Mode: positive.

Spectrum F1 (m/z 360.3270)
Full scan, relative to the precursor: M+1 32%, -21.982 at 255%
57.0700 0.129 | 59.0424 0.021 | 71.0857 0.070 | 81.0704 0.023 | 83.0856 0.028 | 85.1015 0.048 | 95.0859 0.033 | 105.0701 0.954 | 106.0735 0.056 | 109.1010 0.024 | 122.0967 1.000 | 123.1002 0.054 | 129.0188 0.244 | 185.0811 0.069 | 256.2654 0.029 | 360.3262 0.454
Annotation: C24H42NO+; most likely C24H41NO as [M+H]+. No structure assigned. Likely class: Fatty Acyls. Confidence 0.97. Eluted at 7.1 min. CE 30.
Fragment ions: 57.0700 = C4H9+; 71.0857 = C5H11+; 85.1015 = C6H13+; 105.0701 = C8H9+; 122.0967 = C8H12N+; 360.3262 = C24H42NO+ precursor
Chance of each structure for C24H41NO [M+H]+: C16 0 N-Acyl 2-phenylethylamine, CCCCCCCCCCCCCCCC(=O)NCCc1ccccc1: 30%; not listed: 70%

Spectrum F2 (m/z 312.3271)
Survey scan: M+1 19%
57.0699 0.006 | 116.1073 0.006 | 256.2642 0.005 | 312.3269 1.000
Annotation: The ion is C20H42NO+. Confidence 0.99. Eluted at 7.0 min. CE 30.
Fragment ions: 57.0699 = C4H9+; 116.1073 = C6H14NO+; 256.2642 = C16H34NO+; 312.3269 = C20H42NO+ precursor

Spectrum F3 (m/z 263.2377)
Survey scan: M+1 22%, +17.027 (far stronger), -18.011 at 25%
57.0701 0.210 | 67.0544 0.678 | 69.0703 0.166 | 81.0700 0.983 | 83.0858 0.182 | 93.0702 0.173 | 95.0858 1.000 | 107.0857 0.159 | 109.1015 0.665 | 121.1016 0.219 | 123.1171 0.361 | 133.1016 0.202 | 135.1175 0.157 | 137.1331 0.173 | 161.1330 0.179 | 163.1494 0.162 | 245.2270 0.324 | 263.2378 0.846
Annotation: The ion is C18H31O+. Likely class: Fatty Acyls. Confidence 1.00. Eluted at 7.2 min. CE 30.
Fragment ions: 57.0701 = C4H9+; 67.0544 = C5H7+; 69.0703 = C5H9+; 81.0700 = C6H9+; 83.0858 = C6H11+; 93.0702 = C7H9+; 95.0858 = C7H11+; 107.0857 = C8H11+; 109.1015 = C8H13+; 121.1016 = C9H13+; 123.1171 = C9H15+; 133.1016 = C10H13+; 135.1175 = C10H15+; 137.1331 = C10H17+; 161.1330 = C12H17+; 163.1494 = C12H19+; 245.2270 = C18H29+; 263.2378 = C18H31O+ precursor

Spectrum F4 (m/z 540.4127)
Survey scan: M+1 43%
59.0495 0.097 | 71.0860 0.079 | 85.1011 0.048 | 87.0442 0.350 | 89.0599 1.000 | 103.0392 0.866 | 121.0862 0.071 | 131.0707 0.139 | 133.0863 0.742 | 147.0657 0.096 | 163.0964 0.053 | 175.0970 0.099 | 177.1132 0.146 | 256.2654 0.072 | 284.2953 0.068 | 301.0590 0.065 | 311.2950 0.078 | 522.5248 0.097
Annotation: C27H58NO9+; most likely C27H54O9 as [M+NH4]+. No structure assigned. Likely class: Carboxylic acids and derivatives. Confidence 0.93. Eluted at 7.4 min. CE 30.
Fragment ions: 59.0495 = C3H7O+; 71.0860 = C5H11+; 85.1011 = C6H13+; 87.0442 = C4H7O2+; 89.0599 = C4H9O2+; 103.0392 = C4H7O3+; 121.0862 = C5H13O3+; 131.0707 = C6H11O3+; 133.0863 = C6H13O3+; 147.0657 = C6H11O4+; 163.0964 = C7H15O4+; 175.0970 = C8H15O4+; 177.1132 = C8H17O4+; 284.2953 = C18H38NO+
Chance of each structure for C27H54O9 [M+NH4]+: CCCCCCCCCCCCCOCCOCCOCCOCCOCCOCCOCC(=O)O: 13%; not listed: 87%

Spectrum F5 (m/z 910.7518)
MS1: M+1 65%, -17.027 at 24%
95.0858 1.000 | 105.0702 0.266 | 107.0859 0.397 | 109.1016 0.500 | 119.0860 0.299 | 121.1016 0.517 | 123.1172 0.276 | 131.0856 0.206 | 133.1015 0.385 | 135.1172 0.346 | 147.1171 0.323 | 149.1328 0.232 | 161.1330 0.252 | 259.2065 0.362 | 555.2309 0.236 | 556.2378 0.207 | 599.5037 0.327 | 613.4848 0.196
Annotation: Tentative composition C57H100NO7+. Eluted at 7.5 min. CE 30.
Fragment ions: 95.0858 = C7H11+; 105.0702 = C8H9+; 107.0859 = C8H11+; 109.1016 = C8H13+; 119.0860 = C9H11+; 121.1016 = C9H13+; 123.1172 = C9H15+; 131.0856 = C10H11+; 133.1015 = C10H13+; 135.1172 = C10H15+; 147.1171 = C11H15+; 149.1328 = C11H17+; 161.1330 = C12H17+; 259.2065 = C18H27O+; 599.5037 = C39H67O4+; 613.4848 = C39H65O5+

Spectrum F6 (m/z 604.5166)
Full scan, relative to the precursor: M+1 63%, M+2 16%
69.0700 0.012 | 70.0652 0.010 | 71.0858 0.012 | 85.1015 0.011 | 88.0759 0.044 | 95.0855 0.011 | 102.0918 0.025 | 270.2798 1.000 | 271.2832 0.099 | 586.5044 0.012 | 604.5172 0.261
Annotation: Formula C34H69NO7 ([M+H]+), rings plus double bonds: 1. No structure assigned. Eluted at 7.5 min. CE 30.
Fragment ions: 88.0759 = C4H10NO+; 270.2798 = C17H36NO+; 604.5172 = C34H70NO7+ precursor

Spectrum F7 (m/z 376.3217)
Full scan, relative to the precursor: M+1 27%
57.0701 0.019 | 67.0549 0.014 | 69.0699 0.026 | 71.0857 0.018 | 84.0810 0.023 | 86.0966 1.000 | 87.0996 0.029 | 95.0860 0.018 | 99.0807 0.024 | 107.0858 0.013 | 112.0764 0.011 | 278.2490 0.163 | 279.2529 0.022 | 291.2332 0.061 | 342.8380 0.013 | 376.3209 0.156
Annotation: C24H42NO2+; most likely C24H41NO2 as [M+H]+. No structure assigned. Confidence 0.85. Eluted at 6.9 min. CE 30.
Fragment ions: 86.0966 = C5H12N+; 278.2490 = C18H32NO+; 291.2332 = C19H31O2+; 376.3209 = C24H42NO2+ precursor

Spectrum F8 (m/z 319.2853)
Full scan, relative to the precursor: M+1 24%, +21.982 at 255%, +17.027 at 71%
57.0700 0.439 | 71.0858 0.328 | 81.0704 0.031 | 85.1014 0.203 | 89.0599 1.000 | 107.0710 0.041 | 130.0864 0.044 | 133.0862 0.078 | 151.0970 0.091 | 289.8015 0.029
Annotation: [M+H]+, C18H38O4, CCCCCCCCCCCCOCCOCCOCCO, Triethylene Glycol Monododecyl Ether [level 2] The spectrum does not place double bonds or branches. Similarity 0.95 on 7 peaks. Eluted at 7.4 min. CE 30.
Fragment ions: 57.0700 = C4H9+; 71.0858 = C5H11+; 85.1014 = C6H13+; 107.0710 = C4H11O3+; 151.0970 = C6H15O4+

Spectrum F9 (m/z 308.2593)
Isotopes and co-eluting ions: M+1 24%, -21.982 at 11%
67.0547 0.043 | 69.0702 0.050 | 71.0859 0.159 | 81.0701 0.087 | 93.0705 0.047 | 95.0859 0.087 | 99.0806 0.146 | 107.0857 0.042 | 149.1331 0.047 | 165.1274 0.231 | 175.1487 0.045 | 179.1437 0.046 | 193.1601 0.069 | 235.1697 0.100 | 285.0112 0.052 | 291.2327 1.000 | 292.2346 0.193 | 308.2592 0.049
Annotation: The ion is C19H34NO2+. Confidence 0.97. Eluted at 7.1 min. CE 30.
Fragment ions: 67.0547 = C5H7+; 69.0702 = C5H9+; 71.0859 = C5H11+; 81.0701 = C6H9+; 93.0705 = C7H9+; 95.0859 = C7H11+; 99.0806 = C6H11O+; 107.0857 = C8H11+; 149.1331 = C11H17+; 165.1274 = C11H17O+; 175.1487 = C13H19+; 179.1437 = C12H19O+; 193.1601 = C13H21O+; 235.1697 = C15H23O2+; 291.2327 = C19H31O2+; 308.2592 = C19H34NO2+ precursor

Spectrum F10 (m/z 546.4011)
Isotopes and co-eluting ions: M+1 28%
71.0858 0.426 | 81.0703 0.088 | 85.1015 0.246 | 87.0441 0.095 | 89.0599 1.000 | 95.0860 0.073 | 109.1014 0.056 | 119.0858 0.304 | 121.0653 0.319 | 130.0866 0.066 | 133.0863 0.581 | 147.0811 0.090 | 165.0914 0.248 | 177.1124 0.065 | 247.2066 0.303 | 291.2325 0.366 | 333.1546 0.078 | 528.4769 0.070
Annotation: C29H56NO8+; most likely C29H52O8 as [M+NH4]+. No structure assigned. Likely class: Phenol ethers. Confidence 0.96. Eluted at 7.0 min. CE 30.
Fragment ions: 71.0858 = C5H11+; 81.0703 = C6H9+; 85.1015 = C6H13+; 87.0441 = C4H7O2+; 95.0860 = C7H11+; 109.1014 = C8H13+; 119.0858 = C9H11+; 121.0653 = C8H9O+; 147.0811 = C10H11O+; 165.0914 = C10H13O2+; 247.2066 = C17H27O+; 291.2325 = C19H31O2+; 333.1546 = C15H25O8+
Chance of each structure for C29H52O8 [M+NH4]+: CCCCCCCCCc1ccc(OCCOCCOCCOCCOCCOCCOCCO)cc1: 49%; CCCCCCC(C)(C)c1ccc(OCCOCCOCCOCCOCCOCCOCCO)cc1: 6%; CCC(C)CCC(CC)c1ccc(OCCOCCOCCOCCOCCOCCOCCO)cc1: 5%; CC(C)CCCCCCc1ccc(OCCOCCOCCOCCOCCOCCOCCO)cc1: 3%; not listed: 37%

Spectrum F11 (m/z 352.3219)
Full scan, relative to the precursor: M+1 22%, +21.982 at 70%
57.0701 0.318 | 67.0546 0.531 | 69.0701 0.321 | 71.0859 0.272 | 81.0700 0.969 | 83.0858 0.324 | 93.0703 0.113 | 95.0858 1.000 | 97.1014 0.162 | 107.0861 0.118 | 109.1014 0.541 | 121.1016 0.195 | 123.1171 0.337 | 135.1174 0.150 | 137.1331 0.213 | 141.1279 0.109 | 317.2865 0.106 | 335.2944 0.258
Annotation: The ion is C22H42NO2+. Confidence 1.00. Eluted at 7.4 min. CE 30.
Fragment ions: 57.0701 = C4H9+; 67.0546 = C5H7+; 69.0701 = C5H9+; 71.0859 = C5H11+; 81.0700 = C6H9+; 83.0858 = C6H11+; 93.0703 = C7H9+; 95.0858 = C7H11+; 97.1014 = C7H13+; 107.0861 = C8H11+; 109.1014 = C8H13+; 121.1016 = C9H13+; 123.1171 = C9H15+; 135.1174 = C10H15+; 137.1331 = C10H17+; 141.1279 = C9H17O+; 335.2944 = C22H39O2+

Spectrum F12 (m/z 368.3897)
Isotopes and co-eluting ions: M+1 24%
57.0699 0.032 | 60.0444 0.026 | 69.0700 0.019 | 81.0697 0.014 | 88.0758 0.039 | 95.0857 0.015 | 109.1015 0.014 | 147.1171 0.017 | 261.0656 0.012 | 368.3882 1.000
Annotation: Tentative composition C24H50NO+. Confidence 0.58. Eluted at 7.0 min. CE 30.
Fragment ions: 57.0699 = C4H9+; 60.0444 = C2H6NO+; 69.0700 = C5H9+; 81.0697 = C6H9+; 88.0758 = C4H10NO+; 95.0857 = C7H11+; 109.1015 = C8H13+; 368.3882 = C24H50NO+ precursor
Chance of each structure for C24H49NO [M+H]+: tetracosanamide, CCCCCCCCCCCCCCCCCCCCCCCC(N)=O: 27%; not listed: 73%

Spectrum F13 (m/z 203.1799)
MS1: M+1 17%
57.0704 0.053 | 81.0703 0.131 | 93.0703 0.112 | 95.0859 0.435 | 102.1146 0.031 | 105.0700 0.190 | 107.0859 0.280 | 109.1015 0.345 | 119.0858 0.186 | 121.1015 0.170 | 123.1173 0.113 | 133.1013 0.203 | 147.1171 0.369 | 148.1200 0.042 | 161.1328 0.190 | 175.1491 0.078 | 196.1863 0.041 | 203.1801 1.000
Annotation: The ion is C15H23+. Confidence 1.00. Eluted at 7.1 min. CE 30.
Fragment ions: 57.0704 = C4H9+; 81.0703 = C6H9+; 93.0703 = C7H9+; 95.0859 = C7H11+; 105.0700 = C8H9+; 107.0859 = C8H11+; 109.1015 = C8H13+; 119.0858 = C9H11+; 121.1015 = C9H13+; 123.1173 = C9H15+; 133.1013 = C10H13+; 147.1171 = C11H15+; 161.1328 = C12H17+; 175.1491 = C13H19+; 203.1801 = C15H23+ precursor

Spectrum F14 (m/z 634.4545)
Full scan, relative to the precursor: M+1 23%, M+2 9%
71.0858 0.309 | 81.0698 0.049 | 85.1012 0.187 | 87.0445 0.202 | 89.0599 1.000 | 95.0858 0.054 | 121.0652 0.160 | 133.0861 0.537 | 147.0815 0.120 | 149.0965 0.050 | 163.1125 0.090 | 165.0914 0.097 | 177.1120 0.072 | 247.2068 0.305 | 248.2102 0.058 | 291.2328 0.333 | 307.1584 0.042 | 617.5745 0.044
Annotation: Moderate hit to Nonoxynol-9, CCCCCCCCCc1ccc(OCCOCCOCCOCCOCCOCCOCCOCCOCCO)cc1; C33H60O10 as [M+NH4]+. The formula is firmer than the structure. Class: Phenol ethers. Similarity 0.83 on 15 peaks. Eluted at 7.0 min. CE 30.
Fragment ions: 71.0858 = C5H11+; 85.1012 = C6H13+; 87.0445 = C4H7O2+; 89.0599 = C4H9O2+; 121.0652 = C8H9O+; 133.0861 = C6H13O3+; 147.0815 = C10H11O+; 149.0965 = C10H13O+; 163.1125 = C11H15O+; 165.0914 = C10H13O2+; 177.1120 = C8H17O4+; 247.2068 = C17H27O+; 291.2328 = C19H31O2+

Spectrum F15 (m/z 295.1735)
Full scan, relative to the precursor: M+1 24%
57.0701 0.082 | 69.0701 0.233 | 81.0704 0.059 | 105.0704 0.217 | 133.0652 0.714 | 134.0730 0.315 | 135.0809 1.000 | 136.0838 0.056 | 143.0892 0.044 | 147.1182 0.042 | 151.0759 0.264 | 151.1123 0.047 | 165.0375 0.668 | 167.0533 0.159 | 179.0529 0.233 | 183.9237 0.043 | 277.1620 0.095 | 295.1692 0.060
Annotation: Tentative composition C17H27O2S+. Confidence 0.79. Eluted at 7.1 min. CE 30.
Fragment ions: 57.0701 = C4H9+; 69.0701 = C5H9+; 81.0704 = C6H9+; 105.0704 = C8H9+; 133.0652 = C9H9O+; 134.0730 = C9H10O+•; 135.0809 = C9H11O+; 143.0892 = C8H15S+; 147.1182 = C11H15+; 151.0759 = C9H11O2+; 151.1123 = C10H15O+; 165.0375 = C9H9OS+; 167.0533 = C9H11OS+; 179.0529 = C10H11OS+; 277.1620 = C17H25OS+

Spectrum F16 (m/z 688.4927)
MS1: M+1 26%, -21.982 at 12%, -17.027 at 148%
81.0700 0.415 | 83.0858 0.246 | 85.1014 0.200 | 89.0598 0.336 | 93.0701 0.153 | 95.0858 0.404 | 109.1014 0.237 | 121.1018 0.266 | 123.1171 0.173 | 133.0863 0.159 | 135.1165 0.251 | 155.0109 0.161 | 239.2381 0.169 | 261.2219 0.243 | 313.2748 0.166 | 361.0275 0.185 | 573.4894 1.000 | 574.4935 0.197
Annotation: The ion is C37H71NO8P+. Likely class: Glycerophospholipids. Confidence 0.97. Eluted at 6.9 min. CE 30.
Fragment ions: 81.0700 = C6H9+; 83.0858 = C6H11+; 85.1014 = C6H13+; 93.0701 = C7H9+; 95.0858 = C7H11+; 109.1014 = C8H13+; 121.1018 = C9H13+; 123.1171 = C9H15+; 135.1165 = C10H15+; 155.0109 = C3H8O5P+; 239.2381 = C16H31O+; 261.2219 = C18H29O+; 313.2748 = C19H37O3+

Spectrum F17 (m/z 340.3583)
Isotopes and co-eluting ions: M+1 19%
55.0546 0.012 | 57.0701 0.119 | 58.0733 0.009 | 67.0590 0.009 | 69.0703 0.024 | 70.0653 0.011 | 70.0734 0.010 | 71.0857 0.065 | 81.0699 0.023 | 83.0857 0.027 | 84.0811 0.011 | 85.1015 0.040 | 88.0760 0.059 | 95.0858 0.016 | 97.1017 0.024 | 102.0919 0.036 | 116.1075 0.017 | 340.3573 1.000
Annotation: C22H46NO+; most likely C22H45NO as [M+H]+. No structure assigned. Confidence 0.79. Eluted at 7.5 min. CE 30.
Fragment ions: 55.0546 = C4H7+; 57.0701 = C4H9+; 69.0703 = C5H9+; 70.0653 = C4H8N+; 71.0857 = C5H11+; 81.0699 = C6H9+; 83.0857 = C6H11+; 84.0811 = C5H10N+; 85.1015 = C6H13+; 88.0760 = C4H10NO+; 95.0858 = C7H11+; 97.1017 = C7H13+; 102.0919 = C5H12NO+; 116.1075 = C6H14NO+; 340.3573 = C22H46NO+ precursor
Chance of each structure for C22H45NO [M+H]+: Docosanamide, CCCCCCCCCCCCCCCCCCCCCC(N)=O: 34%; not listed: 66%

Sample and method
MS platform: Thermo Orbitrap Exploris 120
Strain: isolate GR1
Treatment: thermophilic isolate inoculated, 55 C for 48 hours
Group: thermophile
Material: sterilized milk culture
Method: positive ion mode
Sample: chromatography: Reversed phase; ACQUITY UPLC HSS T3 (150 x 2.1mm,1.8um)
Study: Community structure and metabolite profiles of psychrophiles and thermophiles in bovine raw milk from arid inland areas
